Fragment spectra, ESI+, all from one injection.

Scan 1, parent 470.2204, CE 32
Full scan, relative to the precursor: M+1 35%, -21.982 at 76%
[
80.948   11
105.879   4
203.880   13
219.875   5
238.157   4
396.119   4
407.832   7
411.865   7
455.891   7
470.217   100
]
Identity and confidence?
Unknown. It comes off at 17.4 min.

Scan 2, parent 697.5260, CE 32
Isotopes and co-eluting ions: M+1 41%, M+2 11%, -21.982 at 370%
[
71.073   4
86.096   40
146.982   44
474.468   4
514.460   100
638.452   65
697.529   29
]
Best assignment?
The ion is C37H75N2NaO6P+. Class: Sphingolipids. Estimated probability 0.97. It comes off at 17.4 min.
Assigned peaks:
  697.529 = C37H75N2NaO6P+ (precursor)
  638.452 = C34H66NNaO6P+ (C3H9N lost)
  514.460 = C32H61NNaO2+
  474.468 = C32H60NO+
  146.982 = C2H5NaO4P+
  86.096 = C5H12N+

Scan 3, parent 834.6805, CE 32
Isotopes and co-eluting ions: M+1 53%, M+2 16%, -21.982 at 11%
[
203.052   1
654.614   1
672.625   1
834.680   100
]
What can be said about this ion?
Lipid HexCer 42:1;O2 (C48H93NO8, [M+Na]+); chains and positions are not fixed. Another ion of the same compound would help confirm this. Estimated probability 0.90. It comes off at 17.5 min.
Assigned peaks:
  834.680 = C48H93NNaO8+ (precursor)
  672.625 = C42H83NNaO3+
  654.614 = C42H81NNaO2+
  203.052 = C6H12NaO6+

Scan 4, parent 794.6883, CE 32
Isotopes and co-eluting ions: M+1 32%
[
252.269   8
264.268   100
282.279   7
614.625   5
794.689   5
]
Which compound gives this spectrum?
C48H92NO7+; most likely C48H93NO8 as [M+H-H2O]+. No structure assigned. Class: Sphingolipids. Estimated probability 0.98. It comes off at 17.5 min.
Assigned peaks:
  794.689 = C48H92NO7+ (precursor)
  614.625 = C42H80NO+
  282.279 = C18H36NO+
  264.268 = C18H34N+
  252.269 = C17H34N+

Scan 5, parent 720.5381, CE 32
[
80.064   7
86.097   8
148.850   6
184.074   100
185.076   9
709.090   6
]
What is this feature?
Unassigned. It comes off at 17.5 min.

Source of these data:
Organism: Homo sapiens
Instrument: Thermo Q Exactive HF-X Orbitrap
Preparation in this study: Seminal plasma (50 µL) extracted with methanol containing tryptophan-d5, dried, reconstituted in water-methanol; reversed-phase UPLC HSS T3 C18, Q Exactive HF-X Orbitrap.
This injection: clinical group: normal semen quality; material: seminal plasma; birth outcome: Not-live birth; seminal quality: NSQ
Dataset: Sperm Environmental Epigenetics and Development Study (SEEDS)
